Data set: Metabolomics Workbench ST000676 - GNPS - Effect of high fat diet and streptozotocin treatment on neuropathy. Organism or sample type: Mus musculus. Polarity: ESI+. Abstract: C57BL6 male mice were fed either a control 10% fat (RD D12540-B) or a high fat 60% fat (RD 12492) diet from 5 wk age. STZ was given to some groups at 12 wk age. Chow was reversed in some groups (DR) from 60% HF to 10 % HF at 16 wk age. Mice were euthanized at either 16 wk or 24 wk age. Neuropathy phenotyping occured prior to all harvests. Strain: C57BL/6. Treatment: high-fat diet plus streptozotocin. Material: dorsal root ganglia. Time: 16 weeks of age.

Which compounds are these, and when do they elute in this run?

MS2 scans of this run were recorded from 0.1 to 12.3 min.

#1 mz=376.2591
1) {57.0731, 1.8}
2) {125.0702, 1.0} (C6H9N2O+)
3) {126.0550, 1.1} (C6H8NO2+)
4) {191.1169, 1.1} (C11H15N2O+ loss of C10H19NO2)
5) {208.1447, 1.2} (C11H18N3O+ loss of C10H16O2)
6) {209.1281, 6.7} (C11H17N2O2+ loss of C10H17NO)
7) {210.1121, 0.9} (C11H16NO3+ loss of C10H18N2)
8) {218.1283, 3.1} (C12H16N3O+ loss of C9H18O2)
9) {219.1122, 1.6} (C12H15N2O2+ loss of C9H19NO)
10) {274.1920, 0.7}
11) {275.1754, 6.7} (C16H23N2O2+ loss of C5H11NO)
12) {292.2021, 10.1} (C16H26N3O2+ loss of C5H8O)
13) {293.1864, 10.3} (C16H25N2O3+ loss of C5H9N)
14) {302.1862, 18.7} (C17H24N3O2+ loss of C4H10O)
15) {343.2245, 0.6}
16) {358.2484, 3.2} (C21H32N3O2+ loss of H2O)
17) {376.2591, 100.0} (precursor)
Annotation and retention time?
The ion is C21H34N3O3+. Confidence 0.94. Retention 0.55 min.

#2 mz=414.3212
1) {57.0711, 1.9}
2) {71.0896, 2.9}
3) {85.1010, 1.3}
4) {88.1127, 2.1}
5) {89.0603, 2.7}
6) {93.0695, 1.3}
7) {121.0652, 10.3} (C8H9O+)
8) {127.1515, 1.3}
9) {133.0858, 4.1}
10) {147.0831, 2.4}
11) {165.0901, 13.1} (C10H13O2+)
12) {177.1105, 2.9}
13) {183.1019, 2.7}
14) {209.1156, 4.7}
15) {227.1271, 1.6}
16) {247.2039, 3.2}
17) {271.1535, 78.7} (C14H23O5+ loss of C9H21N)
18) {291.2343, 4.3}
19) {397.2930, 100.0} (C23H41O5+ loss of NH3)
20) {414.3200, 77.6} (precursor)
What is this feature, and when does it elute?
The ion is C23H44NO5+. Confidence 1.00. Retention 1.53 min.

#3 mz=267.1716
1) {80.9742, 3.1}
2) {98.9846, 100.0} (H4O4P+ loss of C12H24)
3) {109.0980, 1.7}
4) {155.0466, 22.8} (C4H12O4P+ loss of C8H16)
5) {211.1090, 30.5} (C8H20O4P+ (piece *OP(=O)(OCCCC)OCCCC))
6) {249.1783, 1.1}
7) {249.2195, 3.8}
8) {267.1717, 64.1} (precursor)
Identity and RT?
[M+H]+ of C12H27O4P: Tributyl phosphate, CCCCOP(=O)(OCCCC)OCCCC. Confidence 0.92. Retention 1.06 min.
Possible structures for C12H27O4P [M+H]+ (probability): Tributyl phosphate, CCCCOP(=O)(OCCCC)OCCCC 92% | not listed 8%

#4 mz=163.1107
1) {51.0268, 1.6}
2) {77.0401, 15.7}
3) {79.0556, 6.3} (C6H7+ loss of C5H8O)
4) {91.0548, 2.6}
5) {107.0500, 100.0} (C7H7O+ loss of C4H8)
6) {115.0546, 2.3}
7) {119.0505, 1.1}
8) {120.0576, 1.5}
9) {135.0810, 39.8} (C9H11O+ loss of C2H4)
10) {163.1120, 56.4} (precursor)
Annotation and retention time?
The ion is C11H15O+. Confidence 0.91. Retention 0.54 min.

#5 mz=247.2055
1) {77.0393, 1.3}
2) {107.0496, 37.6} (C7H7O+ loss of C10H20)
3) {121.0642, 2.7}
4) {135.0797, 47.9} (C9H11O+ loss of C8H16)
5) {149.0954, 3.8}
6) {163.1117, 100.0} (C11H15O+ loss of C6H12)
7) {177.1269, 5.7} (C12H17O+ loss of C5H10)
8) {191.1394, 1.6}
9) {247.2060, 20.5} (precursor)
What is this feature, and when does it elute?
Tentative composition C17H27O+. Confidence 0.64. Retention 1.52 min.

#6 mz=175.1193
1) {60.0577, 6.1}
2) {68.0481, 1.3}
3) {70.0667, 43.3}
4) {71.0507, 1.4}
5) {72.0854, 1.4}
6) {99.0009, 0.7}
7) {112.0859, 1.4} (C5H10N3+ loss of CH5NO2)
8) {115.0881, 0.8}
9) {116.0687, 10.9}
10) {130.0965, 10.4} (C5H12N3O+ loss of CH3NO)
11) {133.0644, 0.8}
12) {157.1081, 1.2} (C6H13N4O+ loss of H2O)
13) {158.0928, 11.6} (C6H12N3O2+ loss of NH3)
14) {159.0887, 0.6}
15) {175.1181, 100.0} (precursor)
Annotation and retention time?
C6H14N4O2, seen as [M+H]+. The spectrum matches Arginine, N=C(N)NCCCC(N)C(=O)O (MSI level 2). Retention 0.97 min.

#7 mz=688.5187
1) {89.0595, 1.2} (C4H9O2+)
2) {133.0858, 3.1} (C6H13O3+)
3) {177.1146, 2.1}
4) {221.1414, 1.1}
5) {265.1672, 0.7}
6) {327.2018, 0.6} (C14H31O8+)
7) {415.2493, 1.0}
8) {481.3595, 0.6}
9) {503.3035, 13.7} (C22H47O12+ loss of C12H27N)
10) {505.3511, 4.0}
11) {544.3328, 1.3}
12) {585.1940, 0.7}
13) {590.3386, 0.9}
14) {606.3058, 0.6}
15) {629.3404, 4.4}
16) {671.4696, 0.6}
17) {671.4956, 2.0} (C34H71O12+ loss of NH3)
18) {686.3278, 0.7}
19) {688.5204, 100.0} (precursor)
Annotation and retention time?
C34H74NO12+; most likely C34H70O12 as [M+NH4]+. No structure assigned. Confidence 0.95. Retention 1.25 min.
Possible structures for C34H70O12 [M+NH4]+ (probability): CCCCCCCCCCCCOCCOCCOCCOCCOCCOCCOCCOCCOCCOCCOCCO 15% | CCCCCCCCCCC(C)OCCOCCOCCOCCOCCOCCOCCOCCOCCOCCOCCO (in silico) 5% | not listed 80%

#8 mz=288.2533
1) {57.0744, 1.2}
2) {70.0656, 2.5} (C4H8N+)
3) {71.0868, 1.1} (C5H11+)
4) {73.0302, 1.0}
5) {88.0763, 10.6} (C4H10NO+)
6) {95.0875, 1.7}
7) {106.0871, 21.2} (C4H12NO2+ loss of C12H22O)
8) {109.0999, 1.4} (C8H13+ loss of C8H21NO3)
9) {116.0715, 1.3} (C5H10NO2+ loss of C11H24O)
10) {135.1147, 1.1}
11) {153.1297, 0.9}
12) {191.1757, 1.2}
13) {205.9645, 1.1}
14) {209.1864, 1.3}
15) {226.2138, 1.4}
16) {227.2003, 15.9} (C14H27O2+ loss of C2H7NO)
17) {235.2052, 1.1} (C16H27O+ loss of 2 H2O + NH3)
18) {253.2184, 2.9} (C16H29O2+ loss of H2O + NH3)
19) {270.2424, 5.0} (C16H32NO2+ loss of H2O)
20) {271.1871, 1.6}
21) {271.2319, 2.1}
22) {288.2527, 100.0} (precursor)
Annotation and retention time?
The ion is C16H34NO3+. Confidence 1.00. Retention 0.93 min.

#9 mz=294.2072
1) {115.0508, 2.6}
2) {121.0655, 3.0}
3) {133.0636, 2.2}
4) {133.1002, 2.7}
5) {146.0763, 3.9}
6) {151.0960, 8.9}
7) {161.0950, 65.8} (C11H13O+ loss of C6H15NO2)
8) {165.0541, 9.0} (C9H9O3+ loss of C8H19N)
9) {167.9892, 2.8}
10) {171.1256, 3.2}
11) {175.1098, 8.7}
12) {179.1052, 8.7}
13) {203.1064, 40.5}
14) {217.1564, 2.3}
15) {219.1390, 2.4}
16) {221.1158, 100.0} (C13H17O3+ loss of C4H11N)
17) {235.1744, 3.3}
18) {238.1394, 4.6}
19) {259.2067, 4.4}
20) {277.1790, 33.7} (C17H25O3+ loss of NH3)
21) {277.2317, 12.7}
22) {294.2029, 49.7}
Which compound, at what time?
The ion is C17H28NO3+. Confidence 1.00. Retention 0.98 min.

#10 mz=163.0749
1) {77.0415, 55.0}
2) {79.0575, 4.3}
3) {80.9484, 1.1}
4) {91.0536, 4.6} (C7H7+ loss of C3H4O2)
5) {105.0329, 79.1} (C7H5O+ loss of C3H6O)
6) {107.0496, 25.7} (C7H7O+ loss of C3H4O)
7) {120.0824, 4.0}
8) {135.0770, 2.8}
9) {135.0844, 16.5}
10) {163.0741, 100.0} (precursor)
What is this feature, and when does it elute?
The ion is C10H11O2+. Confidence 0.94. Retention 0.97 min.

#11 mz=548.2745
1) {89.0597, 0.7}
2) {164.0063, 1.3}
3) {184.0731, 3.0}
4) {185.0744, 1.2}
5) {186.0776, 0.9}
6) {336.2612, 1.0}
7) {385.2697, 3.8}
8) {385.2888, 1.0}
9) {404.2552, 0.6}
10) {405.2392, 0.8}
11) {407.2487, 4.4}
12) {425.2594, 1.6}
13) {487.2259, 2.9} (C25H37NaO6P+ loss of C2H7NO)
14) {487.2461, 0.9}
15) {490.2392, 0.6}
16) {505.2339, 30.1} (C25H39NaO7P+ loss of C2H5N)
17) {530.4003, 1.0}
18) {531.3768, 10.1}
19) {548.2705, 100.0} (precursor)
What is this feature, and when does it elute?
The ion is C27H44NNaO7P+. Confidence 0.95. Retention 1.32 min.

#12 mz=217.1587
1) {67.0546, 2.2} (C5H7+ loss of C10H14O)
2) {69.0721, 4.4}
3) {77.0436, 1.8}
4) {95.0857, 14.9} (C7H11+ loss of C8H10O)
5) {98.9741, 2.2}
6) {105.0672, 1.6}
7) {107.0494, 13.2} (C7H7O+ loss of C8H14)
8) {121.0648, 2.6} (C8H9O+ loss of C7H12)
9) {133.0598, 2.3}
10) {133.0683, 2.2}
11) {135.0806, 20.8} (C9H11O+ loss of C6H10)
12) {145.0656, 2.0} (C10H9O+ loss of C5H12)
13) {147.0782, 5.7}
14) {149.0982, 2.3}
15) {158.0130, 2.4}
16) {161.0935, 3.0}
17) {161.1043, 2.1}
18) {162.1041, 1.5}
19) {175.1115, 3.5} (C12H15O+ loss of C3H6)
20) {175.9821, 1.6}
21) {189.1281, 1.9} (C13H17O+ loss of C2H4)
22) {217.1574, 100.0} (precursor)
Annotation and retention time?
The ion is C15H21O+. Confidence 1.00. Retention 0.97 min.

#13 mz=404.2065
1) {69.0352, 3.5}
2) {77.0406, 1.0}
3) {83.0495, 1.3}
4) {85.0296, 1.0}
5) {93.0707, 4.3} (C7H9+)
6) {105.0705, 41.3} (C8H9+)
7) {111.0443, 2.2}
8) {119.0501, 2.1}
9) {121.0649, 31.5} (C8H9O+)
10) {129.0548, 5.5} (C6H9O3+)
11) {147.0652, 6.5} (C6H11O4+)
12) {263.0912, 1.5}
13) {267.1227, 19.4} (C14H19O5+ loss of C8H11NO)
14) {281.1017, 4.1} (C14H17O6+ loss of C8H13N)
15) {369.1681, 4.6} (C22H25O5+ loss of H2O + NH3)
16) {387.1800, 100.0} (C22H27O6+ loss of NH3)
17) {404.2076, 35.2} (precursor)
What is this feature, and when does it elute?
C22H30NO6+; most likely C22H26O6 as [M+NH4]+. No structure assigned. Confidence 0.99. Retention 0.52 min.
Possible structures for C22H26O6 [M+NH4]+ (probability): Cc1ccc(C2OC3COC(c4ccc(C)cc4)OC3C(C(O)CO)O2)cc1 47% | Cc1cccc(C2OC3COC(c4cccc(C)c4)OC3C(C(O)CO)O2)c1 6% | Cc1ccccc1C1OC2COC(c3ccccc3C)OC2C(C(O)CO)O1 5% | Cc1ccc(C2OCC(C3OC(c4ccc(C)cc4)OC3C(O)CO)O2)cc1 4% | not listed 38%

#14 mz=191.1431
1) {51.0263, 1.2}
2) {77.0402, 16.0}
3) {79.0559, 3.4}
4) {91.0559, 6.1}
5) {93.0706, 4.9} (C7H9+ loss of C6H10O)
6) {103.0550, 5.4} (C8H7+ loss of C5H12O)
7) {107.0501, 100.0} (C7H7O+ loss of C6H12)
8) {121.0653, 49.2} (C8H9O+ loss of C5H10)
9) {135.0809, 87.8} (C9H11O+ loss of C4H8)
10) {149.0962, 55.0} (C10H13O+ loss of C3H6)
11) {191.1427, 80.9} (precursor)
What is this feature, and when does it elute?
The ion is C13H19O+. Confidence 1.00. Retention 0.75 min.

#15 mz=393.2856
1) {57.0731, 1.2}
2) {208.1443, 1.2}
3) {209.1286, 6.2} (C11H17N2O2+ loss of C10H20N2O)
4) {210.1124, 1.2}
5) {218.1293, 3.0}
6) {219.1133, 1.6}
7) {275.1764, 5.5} (C16H23N2O2+ loss of C5H14N2O)
8) {292.2026, 8.9} (C16H26N3O2+ loss of C5H11NO)
9) {293.1869, 10.4} (C16H25N2O3+ loss of C5H12N2)
10) {302.1865, 13.3}
11) {358.2504, 4.6} (C21H32N3O2+ loss of H2O + NH3)
12) {375.0672, 3.5}
13) {376.2596, 100.0} (C21H34N3O3+ loss of NH3)
14) {377.0706, 4.2}
15) {377.2475, 1.1}
16) {377.3788, 4.8}
17) {377.6821, 2.6}
18) {377.8225, 16.6}
19) {393.2854, 9.2} (precursor)
Annotation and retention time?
The ion is C21H37N4O3+. Confidence 0.97. Retention 0.55 min.

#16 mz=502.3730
1) {71.0882, 1.0}
2) {89.0613, 3.0}
3) {121.0649, 3.0} (C8H9O+)
4) {133.0863, 5.2}
5) {147.0817, 1.2}
6) {165.0905, 4.1} (C10H13O2+)
7) {177.1108, 2.5}
8) {209.1170, 2.8} (C12H17O3+)
9) {221.1376, 0.9}
10) {247.2066, 4.7} (C17H27O+)
11) {271.1549, 1.1}
12) {291.2318, 10.9}
13) {315.1811, 1.4}
14) {330.2787, 0.8}
15) {335.2587, 2.5}
16) {359.2064, 23.2} (C18H31O7+ loss of C9H21N)
17) {361.2732, 8.2}
18) {441.3184, 0.7}
19) {446.1950, 0.7}
20) {484.2859, 2.9}
21) {485.3470, 64.9} (C27H49O7+ loss of NH3)
22) {502.3724, 100.0} (precursor)
Annotation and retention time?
C27H52NO7+; most likely C27H48O7 as [M+NH4]+. No structure assigned. Confidence 0.90. Retention 1.45 min.
Possible structures for C27H48O7 [M+NH4]+ (probability): CCCCCCC(C)(C)c1ccc(OCCOCCOCCOCCOCCOCCO)cc1 13% | CCCCCCCCCc1ccc(OCCOCCOCCOCCOCCOCCO)cc1 12% | not listed 75%

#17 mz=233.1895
1) {69.0714, 2.8}
2) {77.0401, 5.0}
3) {79.0550, 1.9}
4) {91.0553, 1.8}
5) {103.0545, 1.5}
6) {107.0498, 79.6} (C7H7O+ loss of C9H18)
7) {111.1171, 1.1}
8) {121.0647, 12.3} (C8H9O+ loss of C8H16)
9) {135.0807, 100.0} (C9H11O+ loss of C7H14)
10) {149.0956, 17.1} (C10H13O+ loss of C6H12)
11) {163.1119, 80.5} (C11H15O+ loss of C5H10)
12) {177.1280, 13.0} (C12H17O+ loss of C4H8)
13) {191.1411, 1.2}
14) {233.1898, 80.0} (precursor)
Annotation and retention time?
The ion is C16H25O+. Confidence 0.99. Retention 1.18 min.

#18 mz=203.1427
1) {55.0580, 1.1}
2) {77.0395, 3.0} (C6H5+ loss of C8H14O)
3) {79.0550, 3.2} (C6H7+ loss of C8H12O)
4) {81.0715, 10.8}
5) {91.0565, 1.3}
6) {105.0706, 2.5} (C8H9+ loss of C6H10O)
7) {107.0501, 39.0} (C7H7O+ loss of C7H12)
8) {115.0567, 1.1}
9) {119.0478, 1.4}
10) {120.0574, 3.5}
11) {121.0650, 2.3} (C8H9O+ loss of C6H10)
12) {131.0514, 1.1}
13) {133.0650, 15.5} (C9H9O+ loss of C5H10)
14) {135.0800, 38.1} (C9H11O+ loss of C5H8)
15) {145.0652, 1.3}
16) {146.0732, 1.5}
17) {147.0791, 2.0}
18) {148.0882, 1.0}
19) {149.0970, 1.2}
20) {161.0958, 5.1} (C11H13O+ loss of C3H6)
21) {175.1118, 7.7} (C12H15O+ loss of C2H4)
22) {203.1429, 100.0} (precursor)
Annotation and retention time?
The ion is C14H19O+. Confidence 1.00. Retention 0.76 min.

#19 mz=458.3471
1) {71.0858, 1.3}
2) {85.1028, 1.1}
3) {89.0608, 2.8}
4) {121.0649, 6.2} (C8H9O+)
5) {133.0848, 5.5}
6) {147.0794, 1.0}
7) {165.0895, 6.9}
8) {177.1097, 2.4}
9) {209.1166, 4.7} (C12H17O3+)
10) {227.1272, 1.4}
11) {247.2059, 4.5} (C17H27O+)
12) {271.1510, 1.4}
13) {291.2293, 5.1}
14) {315.1795, 46.0} (C16H27O6+ loss of C9H21N)
15) {335.2598, 1.6}
16) {400.3392, 2.0}
17) {400.3598, 1.0}
18) {441.3203, 85.7} (C25H45O6+ loss of NH3)
19) {458.3465, 100.0} (precursor)
Annotation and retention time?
C25H48NO6+; most likely C25H44O6 as [M+NH4]+. No structure assigned. Confidence 0.99. Retention 1.48 min.
Possible structures for C25H44O6 [M+NH4]+ (probability): CCCCCCC(C)(C)c1ccc(OCCOCCOCCOCCOCCO)cc1 50% | CCCCCCCCCc1ccc(OCCOCCOCCOCCOCCO)cc1 6% | CCC(C)CCC(CC)c1ccc(OCCOCCOCCOCCOCCO)cc1 4% | CCCCCC(C)(CC)c1ccc(OCCOCCOCCOCCOCCO)cc1 4% | not listed 36%
